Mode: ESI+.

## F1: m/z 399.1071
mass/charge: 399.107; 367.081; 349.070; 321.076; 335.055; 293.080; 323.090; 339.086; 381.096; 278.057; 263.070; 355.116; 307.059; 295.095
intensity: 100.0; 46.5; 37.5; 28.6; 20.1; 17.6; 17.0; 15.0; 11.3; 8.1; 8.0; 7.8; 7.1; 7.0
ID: Composition C21H19O8+; not identified further. Estimated probability 1.00. RT 226 s.
Peak assignments: 263.070 = C17H11O3+ | 278.057 = C17H10O4+• | 293.080 = C18H13O4+ | 295.095 = C18H15O4+ | 307.059 = C18H11O5+ (C3H8O3 lost) | 321.076 = C19H13O5+ (C2H6O3 lost) | 323.090 = C19H15O5+ (C2H4O3 lost) | 335.055 = C19H11O6+ (C2H8O2 lost) | 339.086 = C19H15O6+ (C2H4O2 lost) | 349.070 = C20H13O6+ (CH6O2 lost) | 355.116 = C20H19O6+ (CO2 lost) | 367.081 = C20H15O7+ (CH4O lost) | 381.096 = C21H17O7+ (H2O lost) | 399.107 = C21H19O8+ (precursor)

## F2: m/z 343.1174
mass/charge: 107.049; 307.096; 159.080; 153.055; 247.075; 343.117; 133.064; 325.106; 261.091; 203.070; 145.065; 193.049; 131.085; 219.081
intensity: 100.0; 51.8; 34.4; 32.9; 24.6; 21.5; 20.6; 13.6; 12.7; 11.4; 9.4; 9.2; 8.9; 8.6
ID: Likely formula C19H18O6 ([M+H]+, ion C19H19O6+). Estimated probability 0.70. RT 227 s.
Peak assignments: 107.049 = C7H7O+ | 131.085 = C10H11+ | 133.064 = C9H9O+ | 145.065 = C10H9O+ | 153.055 = C8H9O3+ | 159.080 = C11H11O+ | 193.049 = C10H9O4+ | 203.070 = C12H11O3+ | 219.081 = C16H11O+ | 247.075 = C17H11O2+ (C2H8O4 lost) | 261.091 = C18H13O2+ (CH6O4 lost) | 307.096 = C19H15O4+ (2 H2O lost) | 325.106 = C19H17O5+ (H2O lost) | 343.117 = C19H19O6+ (precursor)

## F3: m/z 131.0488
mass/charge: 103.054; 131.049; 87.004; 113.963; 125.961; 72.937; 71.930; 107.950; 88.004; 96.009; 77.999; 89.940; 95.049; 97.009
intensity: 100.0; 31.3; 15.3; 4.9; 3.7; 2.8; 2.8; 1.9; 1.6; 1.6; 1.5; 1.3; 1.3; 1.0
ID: Composition C9H7O+; not identified further. Estimated probability 0.99. RT 231 s.
Peak assignments: 103.054 = C8H7+ (CO lost) | 131.049 = C9H7O+ (precursor)

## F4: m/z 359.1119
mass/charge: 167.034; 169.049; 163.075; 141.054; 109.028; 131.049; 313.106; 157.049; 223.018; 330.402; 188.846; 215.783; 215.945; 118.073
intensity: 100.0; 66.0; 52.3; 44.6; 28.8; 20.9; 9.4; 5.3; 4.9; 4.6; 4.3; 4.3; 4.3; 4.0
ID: Composition C19H19O7+; not identified further. Estimated probability 0.99. RT 233 s.
Peak assignments: 109.028 = C6H5O2+ | 131.049 = C9H7O+ | 141.054 = C7H9O3+ | 157.049 = C7H9O4+ | 163.075 = C10H11O2+ | 167.034 = C8H7O4+ | 169.049 = C8H9O4+ | 313.106 = C18H17O5+ (CH2O2 lost)

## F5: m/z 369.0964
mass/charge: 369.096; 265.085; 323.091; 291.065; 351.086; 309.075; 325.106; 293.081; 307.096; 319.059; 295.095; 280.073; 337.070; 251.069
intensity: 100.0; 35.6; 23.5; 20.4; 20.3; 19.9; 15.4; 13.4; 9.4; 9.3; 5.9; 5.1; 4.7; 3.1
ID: Likely formula C20H16O7 ([M+H]+, ion C20H17O7+). Estimated probability 0.97. RT 236 s.
Peak assignments: 265.085 = C17H13O3+ | 280.073 = C17H12O4+• | 291.065 = C18H11O4+ (C2H6O3 lost) | 293.081 = C18H13O4+ (C2H4O3 lost) | 295.095 = C18H15O4+ (C2H2O3 lost) | 307.096 = C19H15O4+ (CH2O3 lost) | 309.075 = C18H13O5+ (C2H4O2 lost) | 319.059 = C19H11O5+ (CH6O2 lost) | 323.091 = C19H15O5+ (CH2O2 lost) | 325.106 = C19H17O5+ (CO2 lost) | 337.070 = C19H13O6+ (CH4O lost) | 351.086 = C20H15O6+ (H2O lost) | 369.096 = C20H17O7+ (precursor)

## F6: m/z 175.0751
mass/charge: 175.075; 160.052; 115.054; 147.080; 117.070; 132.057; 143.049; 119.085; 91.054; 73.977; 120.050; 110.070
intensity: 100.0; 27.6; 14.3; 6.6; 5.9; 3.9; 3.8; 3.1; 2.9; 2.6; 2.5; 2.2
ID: Composition C11H11O2+; not identified further. Estimated probability 1.00. RT 237 s.
Structure candidates, most likely first: Dehydrozingerone, COc1cc(C=CC(C)=O)ccc1O as [M+H-H2O]+ (0.27) | 8-Methoxynaphthalene-1-ol, COc1cccc2cccc(O)c12 as [M+H]+ (0.06) | something else (0.67)
Peak assignments: 91.054 = C7H7+ (C4H4O2 lost) | 115.054 = C9H7+ (C2H4O2 lost) | 117.070 = C9H9+ (C2H2O2 lost) | 119.085 = C9H11+ (C2O2 lost) | 132.057 = C9H8O+• | 143.049 = C10H7O+ (CH4O lost) | 147.080 = C10H11O+ (CO lost) | 160.052 = C10H8O2+• | 175.075 = C11H11O2+ (precursor)

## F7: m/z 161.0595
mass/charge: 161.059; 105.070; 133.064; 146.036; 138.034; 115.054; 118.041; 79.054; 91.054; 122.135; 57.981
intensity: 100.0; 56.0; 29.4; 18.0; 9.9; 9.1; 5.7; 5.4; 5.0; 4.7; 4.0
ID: Composition C10H9O2+; not identified further. Estimated probability 1.00. RT 239 s.
Peak assignments: 79.054 = C6H7+ (C4H2O2 lost) | 91.054 = C7H7+ (C3H2O2 lost) | 105.070 = C8H9+ (C2O2 lost) | 115.054 = C9H7+ (CH2O2 lost) | 118.041 = C8H6O+• | 133.064 = C9H9O+ (CO lost) | 146.036 = C9H6O2+• | 161.059 = C10H9O2+ (precursor)

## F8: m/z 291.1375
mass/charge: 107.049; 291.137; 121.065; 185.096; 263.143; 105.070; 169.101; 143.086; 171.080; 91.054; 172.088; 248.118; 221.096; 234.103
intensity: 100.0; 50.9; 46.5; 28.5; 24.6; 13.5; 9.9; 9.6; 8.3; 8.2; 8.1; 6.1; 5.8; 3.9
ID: Composition C20H19O2+; not identified further. Estimated probability 0.98. RT 241 s.
Peak assignments: 91.054 = C7H7+ | 105.070 = C8H9+ | 107.049 = C7H7O+ | 121.065 = C8H9O+ | 143.086 = C11H11+ | 169.101 = C13H13+ | 171.080 = C12H11O+ | 185.096 = C13H13O+ | 221.096 = C16H13O+ (C4H6O lost) | 263.143 = C19H19O+ (CO lost) | 291.137 = C20H19O2+ (precursor)

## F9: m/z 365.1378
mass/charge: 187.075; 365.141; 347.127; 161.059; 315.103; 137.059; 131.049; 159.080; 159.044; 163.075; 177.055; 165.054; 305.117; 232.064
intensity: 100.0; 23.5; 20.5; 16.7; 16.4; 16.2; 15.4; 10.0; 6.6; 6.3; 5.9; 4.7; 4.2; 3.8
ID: Composition C22H21O5+; not identified further. Estimated probability 1.00. RT 244 s.
Peak assignments: 131.049 = C9H7O+ | 137.059 = C8H9O2+ | 159.044 = C10H7O2+ | 159.080 = C11H11O+ | 161.059 = C10H9O2+ | 163.075 = C10H11O2+ | 165.054 = C9H9O3+ | 177.055 = C10H9O3+ | 187.075 = C12H11O2+ | 305.117 = C20H17O3+ (C2H4O2 lost) | 347.127 = C22H19O4+ (H2O lost) | 365.141 = C22H21O5+ (precursor)

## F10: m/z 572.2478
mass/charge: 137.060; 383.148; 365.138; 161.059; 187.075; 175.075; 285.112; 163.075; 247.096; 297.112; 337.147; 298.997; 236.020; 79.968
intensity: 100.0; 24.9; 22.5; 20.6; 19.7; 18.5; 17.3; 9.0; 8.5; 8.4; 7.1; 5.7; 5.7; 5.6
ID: Likely formula C30H34O10 ([M+NH4]+, ion C30H38NO10+). Estimated probability 0.97. RT 245 s.
Peak assignments: 137.060 = C8H9O2+ | 161.059 = C10H9O2+ | 163.075 = C10H11O2+ | 175.075 = C11H11O2+ | 187.075 = C12H11O2+ | 247.096 = C14H15O4+ | 285.112 = C17H17O4+ | 297.112 = C18H17O4+ | 365.138 = C22H21O5+ | 383.148 = C22H23O6+

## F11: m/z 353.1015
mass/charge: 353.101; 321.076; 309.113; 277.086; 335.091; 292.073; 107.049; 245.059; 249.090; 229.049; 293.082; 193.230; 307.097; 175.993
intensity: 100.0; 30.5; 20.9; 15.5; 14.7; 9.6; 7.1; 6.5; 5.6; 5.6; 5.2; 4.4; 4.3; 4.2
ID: Likely formula C20H16O6 ([M+H]+, ion C20H17O6+). Class: Arylnaphthalene lignans. Estimated probability 0.94. RT 251 s.
Peak assignments: 107.049 = C7H7O+ | 229.049 = C13H9O4+ | 245.059 = C17H9O2+ | 249.090 = C17H13O2+ | 277.086 = C18H13O3+ (C2H4O3 lost) | 292.073 = C18H12O4+• | 321.076 = C19H13O5+ (CH4O lost) | 335.091 = C20H15O5+ (H2O lost) | 353.101 = C20H17O6+ (precursor)

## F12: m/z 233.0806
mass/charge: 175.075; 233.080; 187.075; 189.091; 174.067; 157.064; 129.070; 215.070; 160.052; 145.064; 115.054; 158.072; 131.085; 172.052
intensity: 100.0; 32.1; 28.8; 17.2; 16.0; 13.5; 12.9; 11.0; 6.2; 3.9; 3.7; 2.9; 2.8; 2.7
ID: Composition C13H13O4+; not identified further. Estimated probability 1.00. RT 252 s.
Peak assignments: 129.070 = C10H9+ | 157.064 = C11H9O+ (C2H4O3 lost) | 174.067 = C11H10O2+• | 175.075 = C11H11O2+ (C2H2O2 lost) | 187.075 = C12H11O2+ (CH2O2 lost) | 189.091 = C12H13O2+ (CO2 lost) | 215.070 = C13H11O3+ (H2O lost) | 233.080 = C13H13O4+ (precursor)

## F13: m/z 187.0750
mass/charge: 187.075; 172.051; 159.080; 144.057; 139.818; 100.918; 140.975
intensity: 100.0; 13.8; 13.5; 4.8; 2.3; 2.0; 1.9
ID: Composition C12H11O2+; not identified further. Estimated probability 1.00. RT 259 s.
Peak assignments: 144.057 = C10H8O+• | 159.080 = C11H11O+ (CO lost) | 172.051 = C11H8O2+• | 187.075 = C12H11O2+ (precursor)

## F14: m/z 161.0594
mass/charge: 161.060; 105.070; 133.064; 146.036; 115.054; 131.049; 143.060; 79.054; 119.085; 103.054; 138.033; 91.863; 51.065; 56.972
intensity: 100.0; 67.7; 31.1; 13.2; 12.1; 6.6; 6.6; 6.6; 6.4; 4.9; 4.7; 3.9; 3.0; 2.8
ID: Composition C10H9O2+; not identified further. Estimated probability 1.00. RT 262 s.
Peak assignments: 79.054 = C6H7+ (C4H2O2 lost) | 103.054 = C8H7+ (C2H2O2 lost) | 105.070 = C8H9+ (C2O2 lost) | 115.054 = C9H7+ (CH2O2 lost) | 131.049 = C9H7O+ (CH2O lost) | 133.064 = C9H9O+ (CO lost) | 146.036 = C9H6O2+• | 161.060 = C10H9O2+ (precursor)

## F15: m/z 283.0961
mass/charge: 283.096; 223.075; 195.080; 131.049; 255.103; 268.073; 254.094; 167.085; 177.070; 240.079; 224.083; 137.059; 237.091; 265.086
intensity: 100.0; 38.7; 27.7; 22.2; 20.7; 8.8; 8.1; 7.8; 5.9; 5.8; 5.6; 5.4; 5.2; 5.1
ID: Composition C17H15O4+; not identified further. Estimated probability 1.00. RT 263 s.
Peak assignments: 131.049 = C9H7O+ | 137.059 = C8H9O2+ | 167.085 = C13H11+ | 177.070 = C14H9+ | 195.080 = C14H11O+ (C3H4O3 lost) | 223.075 = C15H11O2+ (C2H4O2 lost) | 224.083 = C15H12O2+• | 237.091 = C16H13O2+ (CH2O2 lost) | 240.079 = C15H12O3+• | 254.094 = C16H14O3+• | 265.086 = C17H13O3+ (H2O lost) | 268.073 = C16H12O4+• | 283.096 = C17H15O4+ (precursor)

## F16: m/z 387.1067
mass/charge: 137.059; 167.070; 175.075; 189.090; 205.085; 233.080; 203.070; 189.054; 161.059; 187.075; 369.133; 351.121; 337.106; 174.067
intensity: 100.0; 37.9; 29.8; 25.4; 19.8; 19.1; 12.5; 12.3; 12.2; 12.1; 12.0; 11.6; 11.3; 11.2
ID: Ion formula probably C20H19O8+. Estimated probability 0.70. RT 263 s.
Peak assignments: 137.059 = C8H9O2+ | 161.059 = C10H9O2+ | 167.070 = C9H11O3+ | 174.067 = C11H10O2+• | 175.075 = C11H11O2+ | 187.075 = C12H11O2+ | 189.054 = C11H9O3+ | 189.090 = C12H13O2+ | 203.070 = C12H11O3+ | 205.085 = C12H13O3+ | 233.080 = C13H13O4+

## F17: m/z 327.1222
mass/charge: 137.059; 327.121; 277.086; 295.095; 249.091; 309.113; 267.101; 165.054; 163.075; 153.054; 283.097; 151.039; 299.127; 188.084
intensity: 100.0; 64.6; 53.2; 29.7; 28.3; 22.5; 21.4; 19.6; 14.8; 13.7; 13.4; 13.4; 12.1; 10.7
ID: Composition C19H19O5+; not identified further. Estimated probability 1.00. RT 265 s.
Peak assignments: 137.059 = C8H9O2+ | 151.039 = C8H7O3+ | 153.054 = C8H9O3+ | 163.075 = C10H11O2+ | 165.054 = C9H9O3+ | 188.084 = C12H12O2+• | 249.091 = C17H13O2+ (C2H6O3 lost) | 267.101 = C17H15O3+ (C2H4O2 lost) | 277.086 = C18H13O3+ (CH6O2 lost) | 283.097 = C17H15O4+ (C2H4O lost) | 299.127 = C18H19O4+ (CO lost) | 327.121 = C19H19O5+ (precursor)

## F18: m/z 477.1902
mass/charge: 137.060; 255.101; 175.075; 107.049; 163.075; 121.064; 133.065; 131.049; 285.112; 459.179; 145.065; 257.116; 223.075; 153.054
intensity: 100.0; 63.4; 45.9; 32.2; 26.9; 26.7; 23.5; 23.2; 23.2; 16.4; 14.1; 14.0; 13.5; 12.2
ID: Ion formula probably C28H29O7+. Estimated probability 0.76. RT 267 s.
Peak assignments: 107.049 = C7H7O+ | 121.064 = C8H9O+ | 131.049 = C9H7O+ | 133.065 = C9H9O+ | 137.060 = C8H9O2+ | 145.065 = C10H9O+ | 153.054 = C8H9O3+ | 163.075 = C10H11O2+ | 175.075 = C11H11O2+ | 223.075 = C15H11O2+ | 255.101 = C16H15O3+ | 257.116 = C16H17O3+ | 285.112 = C17H17O4+ | 459.179 = C28H27O6+ (H2O lost)

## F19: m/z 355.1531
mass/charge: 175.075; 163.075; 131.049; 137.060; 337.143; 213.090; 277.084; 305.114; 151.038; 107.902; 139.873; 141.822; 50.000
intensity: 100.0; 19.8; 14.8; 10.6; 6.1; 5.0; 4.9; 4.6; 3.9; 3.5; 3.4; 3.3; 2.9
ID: Composition C21H23O5+; not identified further. Estimated probability 0.99. RT 270 s.
Peak assignments: 131.049 = C9H7O+ | 137.060 = C8H9O2+ | 163.075 = C10H11O2+ | 175.075 = C11H11O2+ | 213.090 = C14H13O2+ | 337.143 = C21H21O4+ (H2O lost)

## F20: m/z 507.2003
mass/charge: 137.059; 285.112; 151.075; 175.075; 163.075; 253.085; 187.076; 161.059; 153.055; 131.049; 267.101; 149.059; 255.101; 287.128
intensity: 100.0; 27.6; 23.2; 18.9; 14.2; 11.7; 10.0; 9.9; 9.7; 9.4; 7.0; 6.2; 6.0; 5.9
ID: Likely formula C29H30O8 ([M+H]+, ion C29H31O8+). Estimated probability 0.93. RT 274 s.
Peak assignments: 131.049 = C9H7O+ | 137.059 = C8H9O2+ | 149.059 = C9H9O2+ | 151.075 = C9H11O2+ | 153.055 = C8H9O3+ | 161.059 = C10H9O2+ | 163.075 = C10H11O2+ | 175.075 = C11H11O2+ | 187.076 = C12H11O2+ | 253.085 = C16H13O3+ | 255.101 = C16H15O3+ | 267.101 = C17H15O3+ | 285.112 = C17H17O4+ | 287.128 = C17H19O4+

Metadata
Source given for the study: environmental samples
Instrument: Q Exactive
Study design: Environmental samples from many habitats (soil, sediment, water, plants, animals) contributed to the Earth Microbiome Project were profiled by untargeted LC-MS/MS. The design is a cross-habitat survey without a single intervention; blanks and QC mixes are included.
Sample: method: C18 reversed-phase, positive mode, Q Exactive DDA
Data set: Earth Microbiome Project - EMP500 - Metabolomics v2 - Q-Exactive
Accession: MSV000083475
